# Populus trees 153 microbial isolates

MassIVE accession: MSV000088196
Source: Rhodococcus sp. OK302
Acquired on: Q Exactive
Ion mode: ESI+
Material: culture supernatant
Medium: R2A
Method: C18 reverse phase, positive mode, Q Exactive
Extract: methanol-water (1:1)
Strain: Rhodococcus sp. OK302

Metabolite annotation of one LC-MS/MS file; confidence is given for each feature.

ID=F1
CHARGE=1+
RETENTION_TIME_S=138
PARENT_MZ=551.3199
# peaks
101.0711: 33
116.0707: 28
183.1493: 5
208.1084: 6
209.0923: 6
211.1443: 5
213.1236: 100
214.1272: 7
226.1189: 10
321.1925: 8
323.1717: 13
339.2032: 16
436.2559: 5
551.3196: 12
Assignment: C26H43N6O7+; most likely C26H42N6O7 as [M+H]+. No structure assigned. Likely class: Polypeptides. Confidence 0.95.
Fragment ions: 101.0711 = C4H9N2O+; 116.0707 = C5H10NO2+; 183.1493 = C10H19N2O+; 208.1084 = C10H14N3O2+; 209.0923 = C10H13N2O3+; 211.1443 = C11H19N2O2+; 213.1236 = C10H17N2O3+; 226.1189 = C10H16N3O3+; 321.1925 = C16H25N4O3+; 323.1717 = C15H23N4O4+; 339.2032 = C16H27N4O4+; 436.2559 = C21H34N5O5+; 551.3196 = precursor

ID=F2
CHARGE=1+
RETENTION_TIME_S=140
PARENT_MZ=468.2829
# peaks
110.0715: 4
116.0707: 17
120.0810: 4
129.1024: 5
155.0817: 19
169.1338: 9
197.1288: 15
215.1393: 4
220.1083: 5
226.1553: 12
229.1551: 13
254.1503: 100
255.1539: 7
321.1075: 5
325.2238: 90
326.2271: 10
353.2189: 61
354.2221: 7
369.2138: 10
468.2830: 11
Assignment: C22H38N5O6+; most likely C22H37N5O6 as [M+H]+. No structure assigned. Confidence 0.96.
Fragment ions: 110.0715 = C5H8N3+; 116.0707 = C5H10NO2+; 129.1024 = C6H13N2O+; 155.0817 = C7H11N2O2+; 169.1338 = C9H17N2O+; 197.1288 = C10H17N2O2+; 215.1393 = C10H19N2O3+; 220.1083 = C11H14N3O2+; 226.1553 = C11H20N3O2+; 229.1551 = C11H21N2O3+; 254.1503 = C12H20N3O3+; 325.2238 = C16H29N4O3+; 353.2189 = C17H29N4O4+; 369.2138 = C17H29N4O5+ (C5H9NO lost); 468.2830 = precursor
Structure candidates for C22H37N5O6 [M+H]+, most likely first: CC(C)C(NC(=O)C1CCCN1C(=O)CN)C(=O)NC(C(=O)N1CCCC1C(=O)O)C(C)C (in silico): 12%; CC(C)C(N)C(=O)N1CCCC1C(=O)NCC(=O)NC(C(=O)N1CCCC1C(=O)O)C(C)C: 9%; something else: 79%

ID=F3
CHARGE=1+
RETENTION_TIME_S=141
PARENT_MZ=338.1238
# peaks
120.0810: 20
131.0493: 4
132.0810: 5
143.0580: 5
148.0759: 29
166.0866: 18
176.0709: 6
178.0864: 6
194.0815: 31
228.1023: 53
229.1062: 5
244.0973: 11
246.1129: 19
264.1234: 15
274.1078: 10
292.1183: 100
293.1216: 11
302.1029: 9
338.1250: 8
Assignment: Ion formula C16H20NO7+; adduct and structure open. Likely class: Carboxylic acids and derivatives. Confidence 1.00.
Fragment ions: 131.0493 = C9H7O+; 132.0810 = C9H10N+; 148.0759 = C9H10NO+; 166.0866 = C9H12NO2+; 176.0709 = C10H10NO2+; 178.0864 = C10H12NO2+; 194.0815 = C10H12NO3+; 228.1023 = C14H14NO2+; 244.0973 = C14H14NO3+ (C2H6O4 lost); 246.1129 = C14H16NO3+ (C2H4O4 lost); 264.1234 = C14H18NO4+ (C2H2O3 lost); 274.1078 = C15H16NO4+ (CH2O2 + H2O lost); 292.1183 = C15H18NO5+ (CH2O2 lost); 302.1029 = C16H16NO5+ (2 H2O lost); 338.1250 = precursor

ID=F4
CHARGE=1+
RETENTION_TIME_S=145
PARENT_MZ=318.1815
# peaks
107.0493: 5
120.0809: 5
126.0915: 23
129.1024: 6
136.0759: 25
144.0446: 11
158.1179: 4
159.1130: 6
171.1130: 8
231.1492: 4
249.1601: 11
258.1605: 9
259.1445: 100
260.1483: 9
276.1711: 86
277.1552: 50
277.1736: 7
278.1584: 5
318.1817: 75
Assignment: Ion formula C17H24N3O3+; adduct and structure open. Confidence 1.00.
Fragment ions: 107.0493 = C7H7O+; 126.0915 = C7H12NO+; 129.1024 = C6H13N2O+; 136.0759 = C8H10NO+; 144.0446 = C9H6NO+; 158.1179 = C8H16NO2+; 159.1130 = C7H15N2O2+; 171.1130 = C8H15N2O2+; 231.1492 = C14H19N2O+ (C3H5NO2 lost); 249.1601 = C14H21N2O2+ (C3H3NO lost); 258.1605 = C15H20N3O+ (C2H4O2 lost); 259.1445 = C15H19N2O2+ (C2H5NO lost); 276.1711 = C15H22N3O2+ (C2H2O lost); 277.1552 = C15H21N2O3+ (C2H3N lost); 318.1817 = precursor

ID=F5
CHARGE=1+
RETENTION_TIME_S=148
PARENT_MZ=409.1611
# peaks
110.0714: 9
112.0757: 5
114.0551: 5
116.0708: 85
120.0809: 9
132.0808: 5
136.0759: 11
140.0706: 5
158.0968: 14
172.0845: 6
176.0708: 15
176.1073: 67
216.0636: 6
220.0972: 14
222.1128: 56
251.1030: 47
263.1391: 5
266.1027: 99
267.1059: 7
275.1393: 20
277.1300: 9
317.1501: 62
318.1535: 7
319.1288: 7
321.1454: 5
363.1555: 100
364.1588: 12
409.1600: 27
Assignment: C19H25N2O8+; most likely C19H24N2O8 as [M+H]+. No structure assigned. Likely class: Carboxylic acids and derivatives. Confidence 0.99.
Fragment ions: 112.0757 = C6H10NO+; 114.0551 = C5H8NO2+; 116.0708 = C5H10NO2+; 132.0808 = C9H10N+; 136.0759 = C8H10NO+; 140.0706 = C7H10NO2+; 158.0968 = C11H12N+; 176.0708 = C10H10NO2+; 176.1073 = C11H14NO+; 220.0972 = C12H14NO3+; 222.1128 = C12H16NO3+; 251.1030 = C12H15N2O4+; 263.1391 = C14H19N2O3+; 266.1027 = C13H16NO5+; 275.1393 = C15H19N2O3+; 317.1501 = C17H21N2O4+ (C2H4O4 lost); 319.1288 = C16H19N2O5+ (C3H6O3 lost); 321.1454 = C16H21N2O5+ (C3H4O3 lost); 363.1555 = C18H23N2O6+ (CH2O2 lost); 409.1600 = precursor

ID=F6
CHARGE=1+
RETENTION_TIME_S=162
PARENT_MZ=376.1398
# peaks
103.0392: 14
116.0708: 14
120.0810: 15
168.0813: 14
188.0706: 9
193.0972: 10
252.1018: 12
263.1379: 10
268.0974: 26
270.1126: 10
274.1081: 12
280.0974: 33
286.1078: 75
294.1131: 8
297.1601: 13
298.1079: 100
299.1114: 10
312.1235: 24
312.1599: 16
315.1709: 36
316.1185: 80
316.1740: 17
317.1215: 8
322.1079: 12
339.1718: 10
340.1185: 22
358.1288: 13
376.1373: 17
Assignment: C19H22NO7+ fits the precursor and fragments; [M+H]+ of C19H21NO7. Structure not assigned.
Fragment ions: 103.0392 = C4H7O3+; 116.0708 = C5H10NO2+; 168.0813 = C12H10N+; 188.0706 = C11H10NO2+; 252.1018 = C16H14NO2+; 268.0974 = C16H14NO3+; 270.1126 = C16H16NO3+; 274.1081 = C15H16NO4+; 280.0974 = C17H14NO3+ (C2H8O4 lost); 286.1078 = C16H16NO4+ (C3H6O3 lost); 294.1131 = C18H16NO3+ (CH6O4 lost); 298.1079 = C17H16NO4+ (C2H6O3 lost); 312.1235 = C18H18NO4+ (CH2O2 + H2O lost); 316.1185 = C17H18NO5+ (C2H4O2 lost); 322.1079 = C19H16NO4+ (3 H2O lost); 340.1185 = C19H18NO5+ (2 H2O lost); 358.1288 = C19H20NO6+ (H2O lost); 376.1373 = precursor

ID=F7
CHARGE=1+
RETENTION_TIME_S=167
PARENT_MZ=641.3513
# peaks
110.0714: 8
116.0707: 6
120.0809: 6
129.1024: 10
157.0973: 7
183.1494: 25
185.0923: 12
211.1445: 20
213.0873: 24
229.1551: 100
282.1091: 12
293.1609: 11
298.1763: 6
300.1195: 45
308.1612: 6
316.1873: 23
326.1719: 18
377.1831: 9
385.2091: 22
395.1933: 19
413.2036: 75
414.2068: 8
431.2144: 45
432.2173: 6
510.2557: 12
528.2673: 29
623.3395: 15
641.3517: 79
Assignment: C29H49N6O10+; most likely C29H48N6O10 as [M+H]+. No structure assigned. Confidence 0.92.
Fragment ions: 110.0714 = C5H8N3+; 116.0707 = C5H10NO2+; 129.1024 = C6H13N2O+; 157.0973 = C7H13N2O2+; 183.1494 = C10H19N2O+; 185.0923 = C8H13N2O3+; 211.1445 = C11H19N2O2+; 213.0873 = C9H13N2O4+; 229.1551 = C11H21N2O3+; 282.1091 = C12H16N3O5+; 298.1763 = C14H24N3O4+; 300.1195 = C12H18N3O6+; 308.1612 = C15H22N3O4+; 316.1873 = C14H26N3O5+; 326.1719 = C15H24N3O5+; 377.1831 = C18H25N4O5+; 385.2091 = C17H29N4O6+; 395.1933 = C18H27N4O6+; 413.2036 = C18H29N4O7+; 431.2144 = C18H31N4O8+; 510.2557 = C23H36N5O8+; 528.2673 = C23H38N5O9+; 623.3395 = C29H47N6O9+ (H2O lost); 641.3517 = precursor

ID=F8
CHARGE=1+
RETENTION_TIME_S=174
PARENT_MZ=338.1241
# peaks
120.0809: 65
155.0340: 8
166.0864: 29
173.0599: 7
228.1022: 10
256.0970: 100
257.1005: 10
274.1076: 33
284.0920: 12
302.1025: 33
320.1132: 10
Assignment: C16H20NO7+; most likely C16H19NO7 as [M+H]+. No structure assigned. Likely class: Carboxylic acids and derivatives. Confidence 0.98.
Fragment ions: 155.0340 = C7H7O4+; 166.0864 = C9H12NO2+; 173.0599 = C11H9O2+; 228.1022 = C14H14NO2+; 256.0970 = C15H14NO3+ (CH6O4 lost); 274.1076 = C15H16NO4+ (CH2O2 + H2O lost); 284.0920 = C16H14NO4+ (3 H2O lost); 302.1025 = C16H16NO5+ (2 H2O lost); 320.1132 = C16H18NO6+ (H2O lost)
